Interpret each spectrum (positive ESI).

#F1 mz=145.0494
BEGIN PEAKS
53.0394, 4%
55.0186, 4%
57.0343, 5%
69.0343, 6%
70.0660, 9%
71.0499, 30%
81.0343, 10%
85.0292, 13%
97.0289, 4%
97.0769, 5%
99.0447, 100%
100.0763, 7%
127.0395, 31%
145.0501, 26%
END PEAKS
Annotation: Composition C6H9O4+; not identified further. Elutes at 1.6 min.
Peak assignments: 53.0394 = C4H5+ (loss of C2H4O4); 55.0186 = C3H3O+ (loss of C3H6O3); 57.0343 = C3H5O+ (loss of C3H4O3); 69.0343 = C4H5O+ (loss of C2H4O3); 71.0499 = C4H7O+ (loss of C2H2O3); 81.0343 = C5H5O+ (loss of CH2O2 + H2O); 85.0292 = C4H5O2+ (loss of C2H4O2); 99.0447 = C5H7O2+ (loss of CH2O2); 127.0395 = C6H7O3+ (loss of H2O); 145.0501 = C6H9O4+ precursor

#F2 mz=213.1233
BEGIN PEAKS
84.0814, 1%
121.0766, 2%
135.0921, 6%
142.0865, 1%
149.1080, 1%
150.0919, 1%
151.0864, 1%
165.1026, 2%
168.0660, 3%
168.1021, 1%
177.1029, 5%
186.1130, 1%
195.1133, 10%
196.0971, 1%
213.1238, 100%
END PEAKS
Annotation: Composition C10H17N2O3+; not identified further. Elutes at 1.7 min.
Peak assignments: 84.0814 = C5H10N+; 121.0766 = C7H9N2+ (loss of C3H8O3); 135.0921 = C8H11N2+ (loss of C2H6O3); 142.0865 = C7H12NO2+ (loss of C3H5NO); 149.1080 = C9H13N2+ (loss of CH2O2 + H2O); 150.0919 = C9H12NO+ (loss of CH5NO2); 151.0864 = C8H11N2O+ (loss of C2H6O2); 165.1026 = C9H13N2O+ (loss of CH4O2); 168.0660 = C8H10NO3+ (loss of C2H7N); 168.1021 = C9H14NO2+ (loss of CH3NO); 177.1029 = C10H13N2O+ (loss of 2 H2O); 186.1130 = C9H16NO3+ (loss of HCN); 195.1133 = C10H15N2O2+ (loss of H2O); 196.0971 = C10H14NO3+ (loss of NH3); 213.1238 = C10H17N2O3+ precursor

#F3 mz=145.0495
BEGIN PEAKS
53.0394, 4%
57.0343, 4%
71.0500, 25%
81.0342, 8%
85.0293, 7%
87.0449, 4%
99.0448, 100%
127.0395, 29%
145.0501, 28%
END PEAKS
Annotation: Composition C6H9O4+; not identified further. Elutes at 2.0 min.
Peak assignments: 71.0500 = C4H7O+ (loss of C2H2O3); 81.0342 = C5H5O+ (loss of CH2O2 + H2O); 85.0293 = C4H5O2+ (loss of C2H4O2); 99.0448 = C5H7O2+ (loss of CH2O2); 127.0395 = C6H7O3+ (loss of H2O); 145.0501 = C6H9O4+ precursor

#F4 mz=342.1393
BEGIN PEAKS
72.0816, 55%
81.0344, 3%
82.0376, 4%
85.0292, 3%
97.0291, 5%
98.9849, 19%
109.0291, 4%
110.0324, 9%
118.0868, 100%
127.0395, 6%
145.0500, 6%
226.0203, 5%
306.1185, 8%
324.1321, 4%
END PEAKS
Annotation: Composition C12H24NO10+; not identified further. Likely class: Carboxylic acids and derivatives. Elutes at 2.1 min.
Peak assignments: 72.0816 = C4H10N+; 97.0291 = C5H5O2+; 118.0868 = C5H12NO2+; 127.0395 = C6H7O3+; 145.0500 = C6H9O4+; 226.0203 = C5H8NO9+

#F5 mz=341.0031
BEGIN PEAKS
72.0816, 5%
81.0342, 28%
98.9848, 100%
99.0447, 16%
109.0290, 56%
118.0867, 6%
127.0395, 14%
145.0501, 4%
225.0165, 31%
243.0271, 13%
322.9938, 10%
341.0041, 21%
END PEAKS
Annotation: C6H15O12P2+; most likely C6H14O12P2 as [M+H]+. No structure assigned. Elutes at 2.2 min.
Peak assignments: 81.0342 = C5H5O+; 98.9848 = H4O4P+; 99.0447 = C5H7O2+; 109.0290 = C6H5O2+; 127.0395 = C6H7O3+; 145.0501 = C6H9O4+; 243.0271 = C6H12O8P+ (loss of H3PO4); 322.9938 = C6H13O11P2+ (loss of H2O); 341.0041 = C6H15O12P2+ precursor
Candidates for C6H14O12P2 [M+H]+, with the chance of each: 1,6-di-O-phosphono-fructose, O=C(COP(=O)(O)O)C(O)C(O)C(O)COP(=O)(O)O: 0.16; Fosfructose, O=P(O)(O)OCC1OC(O)(COP(=O)(O)O)C(O)C1O: 0.14; 1D-Myo-inositol 1,3-bisphosphate, O=P(O)(O)OC1C(O)C(O)C(O)C(OP(=O)(O)O)C1O: 0.09; Glucose-1,6-diphosphate, O=P(O)(O)OCC1OC(OP(=O)(O)O)C(O)C(O)C1O: 0.07; O=P(O)(O)OCC1OC(O)C(OP(=O)(O)O)C(O)C1O (in silico): 0.04; other: 0.50

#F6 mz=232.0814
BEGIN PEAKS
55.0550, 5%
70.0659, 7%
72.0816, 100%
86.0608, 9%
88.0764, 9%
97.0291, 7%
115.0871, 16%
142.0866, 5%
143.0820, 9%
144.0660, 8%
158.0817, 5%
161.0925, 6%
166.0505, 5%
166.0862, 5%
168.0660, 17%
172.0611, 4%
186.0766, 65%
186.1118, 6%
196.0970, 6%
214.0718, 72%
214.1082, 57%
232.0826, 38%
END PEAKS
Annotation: Composition C9H14NO6+; not identified further. Elutes at 2.2 min.
Peak assignments: 55.0550 = C4H7+; 70.0659 = C4H8N+; 72.0816 = C4H10N+; 86.0608 = C4H8NO+; 88.0764 = C4H10NO+; 97.0291 = C5H5O2+; 142.0866 = C7H12NO2+ (loss of C2H2O4); 144.0660 = C6H10NO3+ (loss of C3H4O3); 158.0817 = C7H12NO3+ (loss of C2H2O3); 166.0505 = C8H8NO3+ (loss of CH6O3); 168.0660 = C8H10NO3+ (loss of CH2O2 + H2O); 172.0611 = C7H10NO4+ (loss of C2H4O2); 186.0766 = C8H12NO4+ (loss of CH2O2); 214.0718 = C9H12NO5+ (loss of H2O); 232.0826 = C9H14NO6+ precursor

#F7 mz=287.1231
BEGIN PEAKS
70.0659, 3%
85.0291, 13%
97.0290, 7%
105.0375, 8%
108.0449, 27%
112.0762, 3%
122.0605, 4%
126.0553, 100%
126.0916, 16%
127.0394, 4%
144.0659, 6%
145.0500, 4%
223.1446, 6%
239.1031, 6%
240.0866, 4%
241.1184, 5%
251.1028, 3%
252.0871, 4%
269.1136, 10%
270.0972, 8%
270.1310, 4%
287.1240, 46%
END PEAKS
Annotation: Composition C12H19N2O6+; not identified further. Elutes at 2.4 min.
Peak assignments: 85.0291 = C4H5O2+; 97.0290 = C5H5O2+; 108.0449 = C6H6NO+; 126.0553 = C6H8NO2+; 126.0916 = C7H12NO+; 127.0394 = C6H7O3+; 144.0659 = C6H10NO3+; 145.0500 = C6H9O4+; 239.1031 = C11H15N2O4+ (loss of CH4O2); 241.1184 = C11H17N2O4+ (loss of CH2O2); 252.0871 = C12H14NO5+ (loss of H2O + NH3); 269.1136 = C12H17N2O5+ (loss of H2O); 287.1240 = C12H19N2O6+ precursor

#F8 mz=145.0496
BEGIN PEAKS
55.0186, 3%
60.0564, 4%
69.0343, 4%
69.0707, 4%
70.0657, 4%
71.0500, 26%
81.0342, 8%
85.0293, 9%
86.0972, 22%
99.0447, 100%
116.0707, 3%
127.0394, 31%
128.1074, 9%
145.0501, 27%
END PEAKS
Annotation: The ion is best explained as C6H9O4+. Elutes at 2.4 min.
Peak assignments: 69.0343 = C4H5O+ (loss of C2H4O3); 71.0500 = C4H7O+ (loss of C2H2O3); 81.0342 = C5H5O+ (loss of CH2O2 + H2O); 85.0293 = C4H5O2+ (loss of C2H4O2); 99.0447 = C5H7O2+ (loss of CH2O2); 127.0394 = C6H7O3+ (loss of H2O); 145.0501 = C6H9O4+ precursor

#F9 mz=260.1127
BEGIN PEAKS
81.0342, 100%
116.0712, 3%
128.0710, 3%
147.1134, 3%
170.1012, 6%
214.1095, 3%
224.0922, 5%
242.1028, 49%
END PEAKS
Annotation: Composition C11H18NO6+; not identified further. Elutes at 2.4 min.
Peak assignments: 81.0342 = C5H5O+; 224.0922 = C11H14NO4+ (loss of 2 H2O); 242.1028 = C11H16NO5+ (loss of H2O)

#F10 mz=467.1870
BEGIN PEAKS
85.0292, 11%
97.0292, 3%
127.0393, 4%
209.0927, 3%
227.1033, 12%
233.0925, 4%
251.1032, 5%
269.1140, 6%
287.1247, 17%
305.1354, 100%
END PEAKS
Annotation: Composition C18H31N2O12+; not identified further. Elutes at 2.5 min.
Peak assignments: 85.0292 = C4H5O2+; 227.1033 = C10H15N2O4+; 251.1032 = C12H15N2O4+; 269.1140 = C12H17N2O5+; 287.1247 = C12H19N2O6+; 305.1354 = C12H21N2O7+

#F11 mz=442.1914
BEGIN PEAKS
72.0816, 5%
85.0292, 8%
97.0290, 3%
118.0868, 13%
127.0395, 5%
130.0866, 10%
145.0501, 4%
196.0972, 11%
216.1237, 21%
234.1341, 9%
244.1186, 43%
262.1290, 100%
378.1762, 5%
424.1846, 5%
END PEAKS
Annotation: Composition C17H32NO12+; not identified further. Elutes at 2.5 min.
Peak assignments: 72.0816 = C4H10N+; 85.0292 = C4H5O2+; 118.0868 = C5H12NO2+; 127.0395 = C6H7O3+; 130.0866 = C6H12NO2+; 145.0501 = C6H9O4+; 196.0972 = C10H14NO3+; 216.1237 = C10H18NO4+; 234.1341 = C10H20NO5+; 244.1186 = C11H18NO5+; 262.1290 = C11H20NO6+; 378.1762 = C16H28NO9+ (loss of CH2O2 + H2O); 424.1846 = C17H30NO11+ (loss of H2O)

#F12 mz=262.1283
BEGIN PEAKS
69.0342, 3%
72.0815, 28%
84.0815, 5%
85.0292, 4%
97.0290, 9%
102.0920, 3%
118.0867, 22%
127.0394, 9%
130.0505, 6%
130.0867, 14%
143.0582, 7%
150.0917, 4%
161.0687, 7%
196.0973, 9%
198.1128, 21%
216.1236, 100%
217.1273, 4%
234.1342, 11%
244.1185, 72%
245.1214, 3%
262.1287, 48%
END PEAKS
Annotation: Composition C11H20NO6+; not identified further. Likely class: Carboxylic acids and derivatives. Elutes at 2.6 min.
Peak assignments: 72.0815 = C4H10N+; 84.0815 = C5H10N+; 97.0290 = C5H5O2+; 118.0867 = C5H12NO2+; 127.0394 = C6H7O3+; 130.0505 = C5H8NO3+; 130.0867 = C6H12NO2+; 196.0973 = C10H14NO3+ (loss of CH6O3); 198.1128 = C10H16NO3+ (loss of CH2O2 + H2O); 216.1236 = C10H18NO4+ (loss of CH2O2); 234.1342 = C10H20NO5+ (loss of CO); 244.1185 = C11H18NO5+ (loss of H2O); 262.1287 = C11H20NO6+ precursor

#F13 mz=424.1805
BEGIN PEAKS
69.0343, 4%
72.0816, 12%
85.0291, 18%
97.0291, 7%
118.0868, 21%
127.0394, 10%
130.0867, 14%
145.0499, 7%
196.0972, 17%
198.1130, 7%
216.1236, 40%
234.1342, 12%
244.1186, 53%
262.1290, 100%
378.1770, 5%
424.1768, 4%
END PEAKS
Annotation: Composition C17H30NO11+; not identified further. Elutes at 2.6 min.
Peak assignments: 72.0816 = C4H10N+; 85.0291 = C4H5O2+; 97.0291 = C5H5O2+; 118.0868 = C5H12NO2+; 127.0394 = C6H7O3+; 130.0867 = C6H12NO2+; 145.0499 = C6H9O4+; 196.0972 = C10H14NO3+; 198.1130 = C10H16NO3+; 216.1236 = C10H18NO4+; 234.1342 = C10H20NO5+; 244.1186 = C11H18NO5+; 262.1290 = C11H20NO6+; 378.1770 = C16H28NO9+ (loss of CH2O2)

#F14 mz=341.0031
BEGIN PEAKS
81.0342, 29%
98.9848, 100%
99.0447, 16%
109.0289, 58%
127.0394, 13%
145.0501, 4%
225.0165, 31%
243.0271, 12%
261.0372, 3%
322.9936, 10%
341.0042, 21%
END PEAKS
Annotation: C6H15O12P2+; most likely C6H14O12P2 as [M+H]+. No structure assigned. Elutes at 2.6 min.
Peak assignments: 81.0342 = C5H5O+; 98.9848 = H4O4P+; 99.0447 = C5H7O2+; 109.0289 = C6H5O2+; 127.0394 = C6H7O3+; 145.0501 = C6H9O4+; 243.0271 = C6H12O8P+ (loss of H3PO4); 322.9936 = C6H13O11P2+ (loss of H2O); 341.0042 = C6H15O12P2+ precursor
Candidates for C6H14O12P2 [M+H]+, with the chance of each: 1,6-di-O-phosphono-fructose, O=C(COP(=O)(O)O)C(O)C(O)C(O)COP(=O)(O)O: 0.16; Fosfructose, O=P(O)(O)OCC1OC(O)(COP(=O)(O)O)C(O)C1O: 0.14; 1D-Myo-inositol 1,3-bisphosphate, O=P(O)(O)OC1C(O)C(O)C(O)C(OP(=O)(O)O)C1O: 0.09; Glucose-1,6-diphosphate, O=P(O)(O)OCC1OC(OP(=O)(O)O)C(O)C(O)C1O: 0.07; O=P(O)(O)OCC1OC(O)C(OP(=O)(O)O)C(O)C1O (in silico): 0.04; other: 0.50

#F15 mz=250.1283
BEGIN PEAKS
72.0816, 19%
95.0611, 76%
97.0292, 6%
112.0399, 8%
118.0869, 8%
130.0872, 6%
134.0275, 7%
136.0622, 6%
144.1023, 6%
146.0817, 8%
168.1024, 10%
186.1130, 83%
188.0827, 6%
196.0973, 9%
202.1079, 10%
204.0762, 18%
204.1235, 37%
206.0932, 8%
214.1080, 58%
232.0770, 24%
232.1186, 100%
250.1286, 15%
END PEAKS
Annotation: C10H20NO6+; most likely C10H19NO6 as [M+H]+. No structure assigned. Elutes at 2.6 min.
Peak assignments: 72.0816 = C4H10N+; 97.0292 = C5H5O2+; 112.0399 = C5H6NO2+; 118.0869 = C5H12NO2+; 130.0872 = C6H12NO2+; 144.1023 = C7H14NO2+; 146.0817 = C6H12NO3+; 168.1024 = C9H14NO2+ (loss of CH6O4); 186.1130 = C9H16NO3+ (loss of CH2O2 + H2O); 196.0973 = C10H14NO3+ (loss of 3 H2O); 202.1079 = C9H16NO4+ (loss of CH4O2); 204.1235 = C9H18NO4+ (loss of CH2O2); 214.1080 = C10H16NO4+ (loss of 2 H2O); 232.1186 = C10H18NO5+ (loss of H2O); 250.1286 = C10H20NO6+ precursor

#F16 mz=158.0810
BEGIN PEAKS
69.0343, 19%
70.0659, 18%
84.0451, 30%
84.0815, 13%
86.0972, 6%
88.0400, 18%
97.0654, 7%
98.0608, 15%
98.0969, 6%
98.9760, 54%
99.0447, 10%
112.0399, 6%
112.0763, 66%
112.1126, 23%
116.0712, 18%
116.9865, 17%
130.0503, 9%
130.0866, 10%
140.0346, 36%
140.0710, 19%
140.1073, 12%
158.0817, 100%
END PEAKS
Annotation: Composition C7H12NO3+; not identified further. Elutes at 2.7 min.
Peak assignments: 69.0343 = C4H5O+ (loss of C3H7NO2); 70.0659 = C4H8N+ (loss of C3H4O3); 84.0451 = C4H6NO+ (loss of C3H6O2); 84.0815 = C5H10N+ (loss of C2H2O3); 86.0972 = C5H12N+ (loss of C2O3); 88.0400 = C3H6NO2+ (loss of C4H6O); 97.0654 = C6H9O+ (loss of CH3NO2); 98.0608 = C5H8NO+ (loss of C2H4O2); 99.0447 = C5H7O2+ (loss of C2H5NO); 112.0399 = C5H6NO2+ (loss of C2H6O); 112.0763 = C6H10NO+ (loss of CH2O2); 116.0712 = C5H10NO2+ (loss of C2H2O); 130.0503 = C5H8NO3+ (loss of C2H4); 130.0866 = C6H12NO2+ (loss of CO); 140.0710 = C7H10NO2+ (loss of H2O); 158.0817 = C7H12NO3+ precursor
Candidates for C7H11NO3 [M+H]+, with the chance of each: Paramethadione, CCC1(C)OC(=O)N(C)C1=O: 0.06; N-acetylproline, CC(=O)N1CCCC1C(=O)O: 0.04; other: 0.90

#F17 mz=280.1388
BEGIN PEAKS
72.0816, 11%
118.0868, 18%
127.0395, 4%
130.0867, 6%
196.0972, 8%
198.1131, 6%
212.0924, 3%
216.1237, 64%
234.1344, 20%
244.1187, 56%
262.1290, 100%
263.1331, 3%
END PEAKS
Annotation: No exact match. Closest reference: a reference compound, CC(C)CC(NC(C=O)C(O)C(O)C(O)CO)C(=O)O ([M+H]+ 294.1547), shifted by -14.0157 (-CH2). 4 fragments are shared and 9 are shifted. That gives C11H21NO7 ([M+H]+). Suggests one CH2 fewer (demethylated form or lower homolog). The scaffold is a hypothesis. Elutes at 2.7 min.
Peak assignments: 72.0816 = C4H10N+; 118.0868 = C5H12NO2+; 127.0395 = C6H7O3+; 196.0972 = C10H14NO3+ (loss of CH8O4); 198.1131 = C10H16NO3+ (loss of CH6O4); 216.1237 = C10H18NO4+ (loss of CH2O2 + H2O); 234.1344 = C10H20NO5+ (loss of CH2O2); 244.1187 = C11H18NO5+ (loss of 2 H2O); 262.1290 = C11H20NO6+ (loss of H2O)

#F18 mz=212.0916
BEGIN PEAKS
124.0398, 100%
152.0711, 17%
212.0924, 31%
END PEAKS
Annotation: Composition C10H14NO4+; not identified further. Elutes at 2.7 min.
Peak assignments: 124.0398 = C6H6NO2+ (loss of C4H8O2); 152.0711 = C8H10NO2+ (loss of C2H4O2); 212.0924 = C10H14NO4+ precursor

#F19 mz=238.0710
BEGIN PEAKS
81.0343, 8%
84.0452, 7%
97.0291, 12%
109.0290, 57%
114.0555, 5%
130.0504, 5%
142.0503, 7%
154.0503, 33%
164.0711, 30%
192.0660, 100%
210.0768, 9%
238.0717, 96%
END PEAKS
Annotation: Composition C11H12NO5+; not identified further. Elutes at 2.7 min.
Peak assignments: 81.0343 = C5H5O+; 84.0452 = C4H6NO+; 97.0291 = C5H5O2+; 109.0290 = C6H5O2+; 114.0555 = C5H8NO2+; 130.0504 = C5H8NO3+; 142.0503 = C6H8NO3+ (loss of C5H4O2); 154.0503 = C7H8NO3+ (loss of C4H4O2); 164.0711 = C9H10NO2+ (loss of C2H2O3); 192.0660 = C10H10NO3+ (loss of CH2O2); 210.0768 = C10H12NO4+ (loss of CO); 238.0717 = C11H12NO5+ precursor

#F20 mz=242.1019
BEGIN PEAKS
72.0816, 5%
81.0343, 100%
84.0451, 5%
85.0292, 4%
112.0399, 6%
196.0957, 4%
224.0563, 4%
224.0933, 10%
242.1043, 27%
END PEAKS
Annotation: Composition C11H16NO5+; not identified further. Elutes at 2.7 min.
Peak assignments: 72.0816 = C4H10N+; 81.0343 = C5H5O+; 84.0451 = C4H6NO+; 85.0292 = C4H5O2+; 112.0399 = C5H6NO2+; 224.0933 = C11H14NO4+ (loss of H2O); 242.1043 = C11H16NO5+ precursor

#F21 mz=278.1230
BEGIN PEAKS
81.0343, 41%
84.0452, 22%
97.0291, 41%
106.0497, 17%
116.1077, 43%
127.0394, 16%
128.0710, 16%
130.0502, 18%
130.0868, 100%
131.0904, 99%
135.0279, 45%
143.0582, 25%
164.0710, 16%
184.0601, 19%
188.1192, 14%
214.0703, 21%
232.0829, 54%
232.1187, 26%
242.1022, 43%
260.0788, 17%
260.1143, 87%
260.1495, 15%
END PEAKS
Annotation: C11H20NO7+; most likely C11H19NO7 as [M+H]+. No structure assigned. Elutes at 2.7 min.
Peak assignments: 81.0343 = C5H5O+; 84.0452 = C4H6NO+; 97.0291 = C5H5O2+; 106.0497 = C3H8NO3+; 116.1077 = C6H14NO+; 127.0394 = C6H7O3+; 128.0710 = C6H10NO2+; 130.0502 = C5H8NO3+; 130.0868 = C6H12NO2+; 164.0710 = C9H10NO2+; 232.0829 = C9H14NO6+ (loss of C2H6O); 232.1187 = C10H18NO5+ (loss of CH2O2); 260.1143 = C11H18NO6+ (loss of H2O)

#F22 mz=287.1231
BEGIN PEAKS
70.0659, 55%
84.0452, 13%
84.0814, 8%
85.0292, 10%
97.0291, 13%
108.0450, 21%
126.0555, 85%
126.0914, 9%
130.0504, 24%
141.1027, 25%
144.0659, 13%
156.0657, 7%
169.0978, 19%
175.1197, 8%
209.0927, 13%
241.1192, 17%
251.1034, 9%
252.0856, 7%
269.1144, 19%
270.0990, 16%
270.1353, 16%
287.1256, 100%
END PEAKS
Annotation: Ion formula probably C12H19N2O6+. Another ion of the same compound would help confirm this. Elutes at 2.8 min.
Peak assignments: 70.0659 = C4H8N+; 84.0452 = C4H6NO+; 84.0814 = C5H10N+; 85.0292 = C4H5O2+; 97.0291 = C5H5O2+; 108.0450 = C6H6NO+; 126.0555 = C6H8NO2+; 126.0914 = C7H12NO+; 130.0504 = C5H8NO3+; 141.1027 = C7H13N2O+; 144.0659 = C6H10NO3+; 156.0657 = C7H10NO3+; 169.0978 = C8H13N2O2+; 209.0927 = C10H13N2O3+ (loss of C2H6O3); 241.1192 = C11H17N2O4+ (loss of CH2O2); 251.1034 = C12H15N2O4+ (loss of 2 H2O); 269.1144 = C12H17N2O5+ (loss of H2O); 270.0990 = C12H16NO6+ (loss of NH3); 287.1256 = C12H19N2O6+ precursor

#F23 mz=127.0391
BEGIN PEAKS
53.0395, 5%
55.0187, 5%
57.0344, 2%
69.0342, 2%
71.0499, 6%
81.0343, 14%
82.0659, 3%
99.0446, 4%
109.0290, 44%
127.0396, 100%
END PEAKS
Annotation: Composition C6H7O3+; not identified further. Elutes at 2.8 min.
Peak assignments: 53.0395 = C4H5+ (loss of C2H2O3); 55.0187 = C3H3O+ (loss of C3H4O2); 57.0344 = C3H5O+ (loss of C3H2O2); 71.0499 = C4H7O+ (loss of C2O2); 81.0343 = C5H5O+ (loss of CH2O2); 99.0446 = C5H7O2+ (loss of CO); 109.0290 = C6H5O2+ (loss of H2O); 127.0396 = C6H7O3+ precursor

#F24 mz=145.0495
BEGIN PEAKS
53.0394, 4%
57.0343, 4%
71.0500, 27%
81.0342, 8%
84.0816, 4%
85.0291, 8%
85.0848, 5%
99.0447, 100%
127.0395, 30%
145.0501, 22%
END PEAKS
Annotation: Composition C6H9O4+; not identified further. Elutes at 2.8 min.
Peak assignments: 71.0500 = C4H7O+ (loss of C2H2O3); 81.0342 = C5H5O+ (loss of CH2O2 + H2O); 85.0291 = C4H5O2+ (loss of C2H4O2); 99.0447 = C5H7O2+ (loss of CH2O2); 127.0395 = C6H7O3+ (loss of H2O); 145.0501 = C6H9O4+ precursor

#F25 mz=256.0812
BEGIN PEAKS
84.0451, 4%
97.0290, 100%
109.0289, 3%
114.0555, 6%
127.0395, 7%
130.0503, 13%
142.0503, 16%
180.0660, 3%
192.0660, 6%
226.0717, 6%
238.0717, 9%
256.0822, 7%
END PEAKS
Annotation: Composition C11H14NO6+; not identified further. Elutes at 2.8 min.
Peak assignments: 97.0290 = C5H5O2+; 114.0555 = C5H8NO2+; 127.0395 = C6H7O3+; 130.0503 = C5H8NO3+; 142.0503 = C6H8NO3+; 192.0660 = C10H10NO3+ (loss of CH2O2 + H2O); 226.0717 = C10H12NO5+ (loss of CH2O); 238.0717 = C11H12NO5+ (loss of H2O); 256.0822 = C11H14NO6+ precursor

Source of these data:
Source given for the study: cereal vinegar sediment (food)
MS platform: Q Exactive HF-X
Material: cereal vinegar sediment
Extract: 80% methanol
Method: positive mode, HSS T3, Q Exactive HF-X
Data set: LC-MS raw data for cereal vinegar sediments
